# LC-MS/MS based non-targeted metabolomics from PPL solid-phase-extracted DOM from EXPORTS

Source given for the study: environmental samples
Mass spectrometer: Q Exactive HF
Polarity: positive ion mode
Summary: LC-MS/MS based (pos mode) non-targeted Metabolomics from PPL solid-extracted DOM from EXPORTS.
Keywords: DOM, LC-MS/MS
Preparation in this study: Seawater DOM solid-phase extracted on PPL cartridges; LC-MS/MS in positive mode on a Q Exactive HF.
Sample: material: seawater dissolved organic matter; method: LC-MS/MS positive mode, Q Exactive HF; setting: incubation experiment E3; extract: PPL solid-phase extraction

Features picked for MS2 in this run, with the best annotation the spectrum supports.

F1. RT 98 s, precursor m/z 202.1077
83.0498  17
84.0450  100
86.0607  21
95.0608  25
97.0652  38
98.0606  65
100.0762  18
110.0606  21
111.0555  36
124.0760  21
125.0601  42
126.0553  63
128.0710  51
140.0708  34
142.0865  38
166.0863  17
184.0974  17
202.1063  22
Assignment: Ion formula C9H16NO4+; adduct and structure open.
Peak formulas, by exact mass: 83.0498 C5H7O+ | 84.0450 C4H6NO+ | 86.0607 C4H8NO+ | 97.0652 C6H9O+ | 98.0606 C5H8NO+ | 100.0762 C5H10NO+ | 110.0606 C6H8NO+ loss of C3H8O3 | 124.0760 C7H10NO+ loss of C2H6O3 | 125.0601 C7H9O2+ loss of C2H7NO2 | 126.0553 C6H8NO2+ loss of C3H8O2 | 128.0710 C6H10NO2+ loss of C3H6O2 | 140.0708 C7H10NO2+ loss of C2H6O2 | 142.0865 C7H12NO2+ loss of C2H4O2 | 166.0863 C9H12NO2+ loss of 2 H2O | 184.0974 C9H14NO3+ loss of H2O | 202.1063 C9H16NO4+ precursor

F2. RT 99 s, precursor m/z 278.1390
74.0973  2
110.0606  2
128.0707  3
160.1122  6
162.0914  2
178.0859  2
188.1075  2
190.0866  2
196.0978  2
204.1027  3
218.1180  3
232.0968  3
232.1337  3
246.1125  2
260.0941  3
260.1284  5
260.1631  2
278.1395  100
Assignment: C15H20NO4+; most likely C15H19NO4 as [M+H]+. No structure assigned.
Peak formulas, by exact mass: 74.0973 C4H12N+ | 110.0606 C6H8NO+ | 128.0707 C6H10NO2+ | 160.1122 C11H14N+ | 162.0914 C10H12NO+ | 178.0859 C10H12NO2+ | 188.1075 C12H14NO+ loss of C3H6O3 | 190.0866 C11H12NO2+ loss of C4H8O2 | 196.0978 C10H14NO3+ loss of C5H6O | 204.1027 C12H14NO2+ loss of C3H6O2 | 218.1180 C13H16NO2+ loss of C2H4O2 | 232.0968 C13H14NO3+ loss of C2H6O | 232.1337 C14H18NO2+ loss of CH2O2 | 246.1125 C14H16NO3+ loss of CH4O | 260.1284 C15H18NO3+ loss of H2O | 278.1395 C15H20NO4+ precursor

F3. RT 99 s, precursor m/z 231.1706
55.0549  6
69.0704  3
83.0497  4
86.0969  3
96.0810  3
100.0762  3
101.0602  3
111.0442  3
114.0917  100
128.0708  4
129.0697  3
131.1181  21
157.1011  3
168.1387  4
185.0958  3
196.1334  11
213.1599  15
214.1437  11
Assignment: Ion formula C11H23N2O3+; adduct and structure open.
Peak formulas, by exact mass: 55.0549 C4H7+ | 114.0917 C6H12NO+ | 128.0708 C6H10NO2+ | 131.1181 C6H15N2O+ | 168.1387 C10H18NO+ loss of CH5NO2 | 196.1334 C11H18NO2+ loss of H2O + NH3 | 213.1599 C11H21N2O2+ loss of H2O | 214.1437 C11H20NO3+ loss of NH3
Candidates for C11H22N2O3 [M+H]+, with the chance of each: 6-(5-hydroxypentanoylamino)hexanamide, NC(=O)CCCCCNC(=O)CCCCO (18%) | none of these (82%)

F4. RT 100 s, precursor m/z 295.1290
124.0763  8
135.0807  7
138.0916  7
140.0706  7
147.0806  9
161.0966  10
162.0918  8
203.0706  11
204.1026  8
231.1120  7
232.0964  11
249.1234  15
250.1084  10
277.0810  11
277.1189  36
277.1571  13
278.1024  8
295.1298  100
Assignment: Ion formula C14H19N2O5+; adduct and structure open.
Peak formulas, by exact mass: 124.0763 C7H10NO+ | 135.0807 C9H11O+ | 138.0916 C8H12NO+ | 140.0706 C7H10NO2+ | 147.0806 C10H11O+ | 161.0966 C11H13O+ | 162.0918 C10H12NO+ | 203.0706 C12H11O3+ loss of C2H8N2O2 | 204.1026 C12H14NO2+ loss of C2H5NO3 | 249.1234 C13H17N2O3+ loss of CH2O2 | 250.1084 C13H16NO4+ loss of CH3NO | 277.1189 C14H17N2O4+ loss of H2O | 278.1024 C14H16NO5+ loss of NH3 | 295.1298 C14H19N2O5+ precursor

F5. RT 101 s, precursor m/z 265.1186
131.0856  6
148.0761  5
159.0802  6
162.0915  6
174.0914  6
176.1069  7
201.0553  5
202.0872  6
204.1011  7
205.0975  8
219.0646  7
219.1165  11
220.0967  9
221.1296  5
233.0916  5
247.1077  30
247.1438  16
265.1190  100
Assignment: Ion formula C13H17N2O4+; adduct and structure open.
Peak formulas, by exact mass: 131.0856 C10H11+ | 148.0761 C9H10NO+ | 159.0802 C11H11O+ | 162.0915 C10H12NO+ | 174.0914 C11H12NO+ loss of C2H5NO3 | 176.1069 C11H14NO+ loss of C2H3NO3 | 201.0553 C12H9O3+ loss of CH8N2O | 202.0872 C12H12NO2+ loss of CH5NO2 | 205.0975 C11H13N2O2+ loss of C2H4O2 | 220.0967 C12H14NO3+ loss of CH3NO | 221.1296 C12H17N2O2+ loss of CO2 | 247.1077 C13H15N2O3+ loss of H2O | 265.1190 C13H17N2O4+ precursor

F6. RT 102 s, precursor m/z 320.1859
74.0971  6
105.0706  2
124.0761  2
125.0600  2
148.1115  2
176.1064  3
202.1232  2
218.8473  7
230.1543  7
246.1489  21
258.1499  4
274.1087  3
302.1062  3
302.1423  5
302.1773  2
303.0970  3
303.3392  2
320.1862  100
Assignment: Ion formula C18H26NO4+; adduct and structure open.
Peak formulas, by exact mass: 74.0971 C4H12N+ | 105.0706 C8H9+ | 124.0761 C7H10NO+ | 125.0600 C7H9O2+ | 202.1232 C13H16NO+ | 230.1543 C15H20NO+ loss of C3H6O3 | 246.1489 C15H20NO2+ loss of C3H6O2 | 258.1499 C16H20NO2+ loss of C2H6O2 | 320.1862 C18H26NO4+ precursor

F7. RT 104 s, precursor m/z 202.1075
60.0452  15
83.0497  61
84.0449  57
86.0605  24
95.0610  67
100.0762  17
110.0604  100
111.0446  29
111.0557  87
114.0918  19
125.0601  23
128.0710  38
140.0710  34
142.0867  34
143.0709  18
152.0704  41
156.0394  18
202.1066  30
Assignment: Ion formula C9H16NO4+; adduct and structure open.
Peak formulas, by exact mass: 60.0452 C2H6NO+ | 83.0497 C5H7O+ | 84.0449 C4H6NO+ | 86.0605 C4H8NO+ | 100.0762 C5H10NO+ | 110.0604 C6H8NO+ loss of C3H8O3 | 111.0446 C6H7O2+ loss of C3H9NO2 | 114.0918 C6H12NO+ loss of C3H4O3 | 125.0601 C7H9O2+ loss of C2H7NO2 | 128.0710 C6H10NO2+ loss of C3H6O2 | 140.0710 C7H10NO2+ loss of C2H6O2 | 142.0867 C7H12NO2+ loss of C2H4O2 | 143.0709 C7H11O3+ loss of C2H5NO | 152.0704 C8H10NO2+ loss of CH6O2 | 202.1066 C9H16NO4+ precursor

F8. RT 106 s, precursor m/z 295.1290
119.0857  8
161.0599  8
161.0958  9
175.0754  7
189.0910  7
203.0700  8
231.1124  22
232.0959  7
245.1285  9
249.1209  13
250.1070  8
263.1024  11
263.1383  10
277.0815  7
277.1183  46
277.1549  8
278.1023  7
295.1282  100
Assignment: Ion formula C14H19N2O5+; adduct and structure open.
Peak formulas, by exact mass: 119.0857 C9H11+ | 161.0599 C10H9O2+ | 161.0958 C11H13O+ | 175.0754 C11H11O2+ | 189.0910 C12H13O2+ | 203.0700 C12H11O3+ loss of C2H8N2O2 | 277.1183 C14H17N2O4+ loss of H2O | 278.1023 C14H16NO5+ loss of NH3 | 295.1282 C14H19N2O5+ precursor

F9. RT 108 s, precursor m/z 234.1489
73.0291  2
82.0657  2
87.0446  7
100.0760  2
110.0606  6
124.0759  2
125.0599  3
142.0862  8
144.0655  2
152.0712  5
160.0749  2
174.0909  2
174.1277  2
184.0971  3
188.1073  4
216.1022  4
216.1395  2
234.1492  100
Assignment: Ion formula C14H20NO2+; adduct and structure open.
Peak formulas, by exact mass: 73.0291 C3H5O2+ | 82.0657 C5H8N+ | 87.0446 C4H7O2+ | 100.0760 C5H10NO+ | 110.0606 C6H8NO+ | 124.0759 C7H10NO+ | 125.0599 C7H9O2+ | 142.0862 C7H12NO2+ loss of C7H8 | 152.0712 C8H10NO2+ loss of C6H10 | 174.0909 C11H12NO+ loss of C3H8O | 174.1277 C12H16N+ loss of C2H4O2 | 188.1073 C12H14NO+ loss of C2H6O | 216.1395 C14H18NO+ loss of H2O | 234.1492 C14H20NO2+ precursor

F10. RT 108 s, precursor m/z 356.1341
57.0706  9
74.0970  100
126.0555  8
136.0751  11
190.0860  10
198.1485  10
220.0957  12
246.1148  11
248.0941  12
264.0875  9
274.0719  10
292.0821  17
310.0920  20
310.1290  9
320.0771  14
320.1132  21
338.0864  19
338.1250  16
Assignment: C16H22NO8+; most likely C16H21NO8 as [M+H]+. No structure assigned.
Peak formulas, by exact mass: 57.0706 C4H9+ | 74.0970 C4H12N+ | 126.0555 C6H8NO2+ | 136.0751 C8H10NO+ | 190.0860 C11H12NO2+ | 264.0875 C13H14NO5+ loss of C3H8O3 | 274.0719 C14H12NO5+ loss of C2H10O3 | 292.0821 C14H14NO6+ loss of C2H8O2 | 310.1290 C15H20NO6+ loss of CH2O2 | 320.1132 C16H18NO6+ loss of 2 H2O | 338.1250 C16H20NO7+ loss of H2O

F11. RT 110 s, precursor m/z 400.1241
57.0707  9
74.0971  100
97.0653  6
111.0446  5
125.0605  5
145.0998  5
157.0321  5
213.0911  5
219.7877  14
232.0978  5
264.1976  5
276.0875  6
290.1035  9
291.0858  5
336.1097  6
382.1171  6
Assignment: The ion is best explained as C17H22NO10+.
Peak formulas, by exact mass: 57.0707 C4H9+ | 74.0971 C4H12N+ | 97.0653 C6H9O+ | 111.0446 C6H7O2+ | 125.0605 C7H9O2+ | 213.0911 C14H13O2+ | 232.0978 C13H14NO3+ | 276.0875 C14H14NO5+ | 290.1035 C15H16NO5+ | 336.1097 C16H18NO7+ loss of CH2O2 + H2O

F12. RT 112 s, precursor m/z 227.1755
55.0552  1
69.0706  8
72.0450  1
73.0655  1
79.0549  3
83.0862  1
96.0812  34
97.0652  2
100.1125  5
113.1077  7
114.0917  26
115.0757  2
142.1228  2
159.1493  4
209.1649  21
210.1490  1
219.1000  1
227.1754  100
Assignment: Ion formula C12H23N2O2+; adduct and structure open.
Peak formulas, by exact mass: 69.0706 C5H9+ | 79.0549 C6H7+ | 96.0812 C6H10N+ | 97.0652 C6H9O+ | 100.1125 C6H14N+ | 113.1077 C6H13N2+ | 114.0917 C6H12NO+ | 115.0757 C6H11O2+ | 142.1228 C8H16NO+ loss of C4H7NO | 159.1493 C8H19N2O+ loss of C4H4O | 209.1649 C12H21N2O+ loss of H2O | 227.1754 C12H23N2O2+ precursor

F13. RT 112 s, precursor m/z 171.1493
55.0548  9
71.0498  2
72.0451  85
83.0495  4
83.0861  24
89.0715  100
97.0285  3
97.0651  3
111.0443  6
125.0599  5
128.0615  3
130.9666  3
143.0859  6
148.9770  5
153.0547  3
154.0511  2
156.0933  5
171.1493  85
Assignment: C9H19N2O+; most likely C9H18N2O as [M+H]+. No structure assigned.
Peak formulas, by exact mass: 55.0548 C4H7+ | 72.0451 C3H6NO+ loss of C6H13N | 83.0861 C6H11+ loss of C3H8N2O | 89.0715 C3H9N2O+ loss of C6H10 | 171.1493 C9H19N2O+ precursor
Candidates for C9H18N2O [M+H]+, with the chance of each: 3-Cyclohexyl-1,1-dimethylurea, CN(C)C(=O)NC1CCCCC1 (43%) | none of these (57%)

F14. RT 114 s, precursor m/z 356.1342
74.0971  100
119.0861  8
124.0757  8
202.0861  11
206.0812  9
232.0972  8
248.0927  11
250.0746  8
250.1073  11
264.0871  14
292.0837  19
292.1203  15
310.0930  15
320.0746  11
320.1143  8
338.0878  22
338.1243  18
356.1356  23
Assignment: Ion formula C16H22NO8+; adduct and structure open.
Peak formulas, by exact mass: 74.0971 C4H12N+ | 119.0861 C9H11+ | 124.0757 C7H10NO+ | 202.0861 C12H12NO2+ | 206.0812 C11H12NO3+ | 232.0972 C13H14NO3+ | 248.0927 C13H14NO4+ | 250.1073 C13H16NO4+ | 264.0871 C13H14NO5+ loss of C3H8O3 | 310.0930 C14H16NO7+ loss of C2H6O | 320.1143 C16H18NO6+ loss of 2 H2O | 338.1243 C16H20NO7+ loss of H2O | 356.1356 C16H22NO8+ precursor

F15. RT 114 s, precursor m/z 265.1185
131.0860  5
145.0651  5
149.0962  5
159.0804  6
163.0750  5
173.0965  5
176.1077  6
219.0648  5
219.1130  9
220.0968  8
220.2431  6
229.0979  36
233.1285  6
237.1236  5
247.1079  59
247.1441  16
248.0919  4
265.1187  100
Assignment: Ion formula C13H17N2O4+; adduct and structure open. Possibly formed in the source.
Peak formulas, by exact mass: 131.0860 C10H11+ | 145.0651 C10H9O+ | 149.0962 C10H13O+ | 159.0804 C11H11O+ | 163.0750 C10H11O2+ | 173.0965 C12H13O+ loss of CH4N2O3 | 176.1077 C11H14NO+ loss of C2H3NO3 | 219.1130 C12H15N2O2+ loss of CH2O2 | 220.0968 C12H14NO3+ loss of CH3NO | 229.0979 C13H13N2O2+ loss of 2 H2O | 237.1236 C12H17N2O3+ loss of CO | 247.1079 C13H15N2O3+ loss of H2O | 248.0919 C13H14NO4+ loss of NH3 | 265.1187 C13H17N2O4+ precursor

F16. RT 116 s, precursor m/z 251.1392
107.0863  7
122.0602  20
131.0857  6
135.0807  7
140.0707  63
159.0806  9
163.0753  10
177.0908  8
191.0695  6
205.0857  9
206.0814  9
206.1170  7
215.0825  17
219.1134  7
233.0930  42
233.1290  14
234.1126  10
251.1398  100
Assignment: Ion formula C13H19N2O3+; adduct and structure open.
Peak formulas, by exact mass: 107.0863 C8H11+ | 122.0602 C7H8NO+ | 131.0857 C10H11+ | 135.0807 C9H11O+ | 140.0707 C7H10NO2+ | 159.0806 C11H11O+ loss of C2H8N2O2 | 163.0753 C10H11O2+ loss of C3H8N2O | 177.0908 C11H13O2+ loss of C2H6N2O | 205.0857 C12H13O3+ loss of CH6N2 | 206.0814 C11H12NO3+ loss of C2H7N | 219.1134 C12H15N2O2+ loss of CH4O | 233.1290 C13H17N2O2+ loss of H2O | 234.1126 C13H16NO3+ loss of NH3 | 251.1398 C13H19N2O3+ precursor

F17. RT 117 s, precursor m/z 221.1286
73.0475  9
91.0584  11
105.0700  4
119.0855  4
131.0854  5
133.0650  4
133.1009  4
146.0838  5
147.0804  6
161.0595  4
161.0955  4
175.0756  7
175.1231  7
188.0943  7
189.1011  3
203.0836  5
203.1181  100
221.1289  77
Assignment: Ion formula C12H17N2O2+; adduct and structure open.
Peak formulas, by exact mass: 119.0855 C9H11+ | 131.0854 C10H11+ loss of C2H6N2O2 | 133.0650 C9H9O+ loss of C3H8N2O | 147.0804 C10H11O+ loss of C2H6N2O | 175.0756 C11H11O2+ loss of CH6N2 | 175.1231 C11H15N2+ loss of CH2O2 | 203.1181 C12H15N2O+ loss of H2O | 221.1289 C12H17N2O2+ precursor

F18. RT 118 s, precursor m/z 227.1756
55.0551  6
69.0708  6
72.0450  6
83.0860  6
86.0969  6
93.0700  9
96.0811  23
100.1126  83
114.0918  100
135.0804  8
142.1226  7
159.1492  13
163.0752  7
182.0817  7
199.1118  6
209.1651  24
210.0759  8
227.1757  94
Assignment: Ion formula C12H23N2O2+; adduct and structure open.
Peak formulas, by exact mass: 55.0551 C4H7+ | 69.0708 C5H9+ | 72.0450 C3H6NO+ | 83.0860 C6H11+ | 86.0969 C5H12N+ | 93.0700 C7H9+ | 96.0811 C6H10N+ | 100.1126 C6H14N+ | 114.0918 C6H12NO+ | 135.0804 C9H11O+ loss of C3H12N2O | 142.1226 C8H16NO+ loss of C4H7NO | 159.1492 C8H19N2O+ loss of C4H4O | 209.1651 C12H21N2O+ loss of H2O | 227.1757 C12H23N2O2+ precursor

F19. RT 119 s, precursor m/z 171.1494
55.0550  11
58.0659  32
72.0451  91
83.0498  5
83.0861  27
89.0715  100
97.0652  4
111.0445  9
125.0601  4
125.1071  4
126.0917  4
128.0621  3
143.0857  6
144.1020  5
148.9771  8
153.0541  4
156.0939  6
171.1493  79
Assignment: C9H19N2O+; most likely C9H18N2O as [M+H]+. No structure assigned.
Peak formulas, by exact mass: 55.0550 C4H7+ | 58.0659 C3H8N+ | 72.0451 C3H6NO+ loss of C6H13N | 83.0498 C5H7O+ loss of C4H12N2 | 83.0861 C6H11+ loss of C3H8N2O | 89.0715 C3H9N2O+ loss of C6H10 | 97.0652 C6H9O+ loss of C3H10N2 | 171.1493 C9H19N2O+ precursor
Candidates for C9H18N2O [M+H]+, with the chance of each: 3-Cyclohexyl-1,1-dimethylurea, CN(C)C(=O)NC1CCCCC1 (44%) | none of these (56%)

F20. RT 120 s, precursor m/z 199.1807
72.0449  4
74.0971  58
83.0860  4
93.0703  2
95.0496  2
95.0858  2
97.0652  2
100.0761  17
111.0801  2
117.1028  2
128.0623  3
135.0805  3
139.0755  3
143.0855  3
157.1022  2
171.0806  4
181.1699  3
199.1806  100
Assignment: C11H23N2O+; most likely C11H22N2O as [M+H]+. No structure assigned. Class: Organic carbonic acids and derivatives.
Peak formulas, by exact mass: 72.0449 C3H6NO+ | 74.0971 C4H12N+ | 83.0860 C6H11+ | 100.0761 C5H10NO+ loss of C6H13N | 181.1699 C11H21N2+ loss of H2O | 199.1806 C11H23N2O+ precursor
Candidates for C11H22N2O [M+H]+, with the chance of each: 3-cyclohexyl-1,1-diethylurea, CCN(CC)C(=O)NC1CCCCC1 (42%) | 3-(cyclopentylmethyl)-1,1-diethylurea, CCN(CC)C(=O)NCC1CCCC1 (6%) | none of these (52%)

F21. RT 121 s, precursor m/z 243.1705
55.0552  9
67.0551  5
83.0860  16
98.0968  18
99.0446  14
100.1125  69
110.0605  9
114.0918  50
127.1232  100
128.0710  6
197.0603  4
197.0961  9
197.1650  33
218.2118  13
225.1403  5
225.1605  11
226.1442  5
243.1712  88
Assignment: C12H23N2O3+; most likely C12H22N2O3 as [M+H]+. No structure assigned.
Peak formulas, by exact mass: 55.0552 C4H7+ | 67.0551 C5H7+ | 83.0860 C6H11+ | 98.0968 C6H12N+ | 99.0446 C5H7O2+ | 100.1125 C6H14N+ | 110.0605 C6H8NO+ | 114.0918 C6H12NO+ | 127.1232 C7H15N2+ | 128.0710 C6H10NO2+ | 197.1650 C11H21N2O+ loss of CH2O2 | 225.1605 C12H21N2O2+ loss of H2O | 226.1442 C12H20NO3+ loss of NH3 | 243.1712 C12H23N2O3+ precursor

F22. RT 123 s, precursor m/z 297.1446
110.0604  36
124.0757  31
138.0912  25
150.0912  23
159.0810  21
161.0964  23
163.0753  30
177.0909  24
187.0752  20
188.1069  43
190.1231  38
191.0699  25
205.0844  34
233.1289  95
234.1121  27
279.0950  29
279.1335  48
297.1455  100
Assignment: Ion formula C14H21N2O5+; adduct and structure open.
Peak formulas, by exact mass: 110.0604 C6H8NO+ | 124.0757 C7H10NO+ | 138.0912 C8H12NO+ | 150.0912 C9H12NO+ | 159.0810 C11H11O+ | 161.0964 C11H13O+ | 163.0753 C10H11O2+ | 177.0909 C11H13O2+ | 187.0752 C12H11O2+ | 188.1069 C12H14NO+ | 190.1231 C12H16NO+ | 191.0699 C11H11O3+ | 233.1289 C13H17N2O2+ loss of CH2O2 + H2O | 297.1455 C14H21N2O5+ precursor

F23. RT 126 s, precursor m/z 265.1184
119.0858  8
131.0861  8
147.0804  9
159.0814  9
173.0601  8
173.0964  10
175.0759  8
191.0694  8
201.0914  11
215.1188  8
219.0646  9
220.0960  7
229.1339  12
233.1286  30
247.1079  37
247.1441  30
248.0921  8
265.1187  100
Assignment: Ion formula C13H17N2O4+; adduct and structure open.
Peak formulas, by exact mass: 119.0858 C9H11+ | 131.0861 C10H11+ | 147.0804 C10H11O+ | 159.0814 C11H11O+ | 173.0601 C11H9O2+ loss of C2H8N2O2 | 173.0964 C12H13O+ loss of CH4N2O3 | 175.0759 C11H11O2+ loss of C2H6N2O2 | 247.1079 C13H15N2O3+ loss of H2O | 248.0921 C13H14NO4+ loss of NH3 | 265.1187 C13H17N2O4+ precursor

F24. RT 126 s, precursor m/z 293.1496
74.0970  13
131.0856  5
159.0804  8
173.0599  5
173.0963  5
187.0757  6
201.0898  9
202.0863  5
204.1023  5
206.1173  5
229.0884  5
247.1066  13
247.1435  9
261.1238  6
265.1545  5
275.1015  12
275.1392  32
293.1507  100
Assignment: Ion formula C15H21N2O4+; adduct and structure open.
Peak formulas, by exact mass: 74.0970 C4H12N+ | 131.0856 C10H11+ | 159.0804 C11H11O+ | 173.0599 C11H9O2+ | 173.0963 C12H13O+ | 187.0757 C12H11O2+ | 202.0863 C12H12NO2+ loss of C3H9NO2 | 204.1023 C12H14NO2+ loss of C3H7NO2 | 206.1173 C12H16NO2+ loss of C3H5NO2 | 261.1238 C14H17N2O3+ loss of CH4O | 275.1392 C15H19N2O3+ loss of H2O | 293.1507 C15H21N2O4+ precursor
Candidates for C15H20N2O4 [M+H]+, with the chance of each: Epiderstatin, CC1CC(C)C(O)=NC1=CC(=O)CC1CC(=O)N=C(O)C1 (28%) | none of these (72%)

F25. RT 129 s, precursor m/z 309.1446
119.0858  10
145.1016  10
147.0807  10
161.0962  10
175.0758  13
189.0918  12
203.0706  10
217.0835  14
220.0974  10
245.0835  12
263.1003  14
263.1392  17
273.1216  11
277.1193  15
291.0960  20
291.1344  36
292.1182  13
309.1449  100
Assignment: Ion formula C15H21N2O5+; adduct and structure open.
Peak formulas, by exact mass: 119.0858 C9H11+ | 145.1016 C11H13+ | 147.0807 C10H11O+ | 161.0962 C11H13O+ | 175.0758 C11H11O2+ | 189.0918 C12H13O2+ | 203.0706 C12H11O3+ | 217.0835 C8H13N2O5+ loss of C7H8 | 220.0974 C12H14NO3+ loss of C3H7NO2 | 263.1392 C14H19N2O3+ loss of CH2O2 | 277.1193 C14H17N2O4+ loss of CH4O | 291.1344 C15H19N2O4+ loss of H2O | 292.1182 C15H18NO5+ loss of NH3 | 309.1449 C15H21N2O5+ precursor

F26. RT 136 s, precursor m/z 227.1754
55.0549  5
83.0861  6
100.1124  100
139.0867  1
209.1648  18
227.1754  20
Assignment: Ion formula C12H23N2O2+; adduct and structure open.
Peak formulas, by exact mass: 55.0549 C4H7+ | 83.0861 C6H11+ | 100.1124 C6H14N+ | 209.1648 C12H21N2O+ loss of H2O | 227.1754 C12H23N2O2+ precursor

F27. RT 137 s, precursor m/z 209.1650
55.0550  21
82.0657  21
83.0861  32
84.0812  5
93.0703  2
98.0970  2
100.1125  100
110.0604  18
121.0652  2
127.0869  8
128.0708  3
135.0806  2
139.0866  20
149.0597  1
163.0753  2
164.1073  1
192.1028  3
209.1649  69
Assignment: Ion formula C12H21N2O+; adduct and structure open.
Peak formulas, by exact mass: 55.0550 C4H7+ | 82.0657 C5H8N+ | 83.0861 C6H11+ | 84.0812 C5H10N+ | 100.1125 C6H14N+ | 110.0604 C6H8NO+ loss of C6H13N | 127.0869 C6H11N2O+ loss of C6H10 | 139.0866 C7H11N2O+ loss of C5H10 | 209.1649 C12H21N2O+ precursor

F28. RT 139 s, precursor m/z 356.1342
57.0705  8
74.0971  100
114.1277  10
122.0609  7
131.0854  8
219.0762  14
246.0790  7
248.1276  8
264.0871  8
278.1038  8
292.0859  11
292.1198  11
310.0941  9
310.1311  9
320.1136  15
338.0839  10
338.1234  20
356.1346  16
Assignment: Ion formula C16H22NO8+; adduct and structure open.
Peak formulas, by exact mass: 57.0705 C4H9+ | 74.0971 C4H12N+ | 114.1277 C7H16N+ | 122.0609 C7H8NO+ | 131.0854 C10H11+ | 264.0871 C13H14NO5+ loss of C3H8O3 | 278.1038 C14H16NO5+ loss of C2H6O3 | 292.1198 C15H18NO5+ loss of CH2O2 + H2O | 310.0941 C14H16NO7+ loss of C2H6O | 320.1136 C16H18NO6+ loss of 2 H2O | 338.1234 C16H20NO7+ loss of H2O | 356.1346 C16H22NO8+ precursor

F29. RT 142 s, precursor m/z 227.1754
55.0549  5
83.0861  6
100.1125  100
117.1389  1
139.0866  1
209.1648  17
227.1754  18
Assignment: Ion formula C12H23N2O2+; adduct and structure open.
Peak formulas, by exact mass: 55.0549 C4H7+ | 83.0861 C6H11+ | 100.1125 C6H14N+ | 209.1648 C12H21N2O+ loss of H2O | 227.1754 C12H23N2O2+ precursor
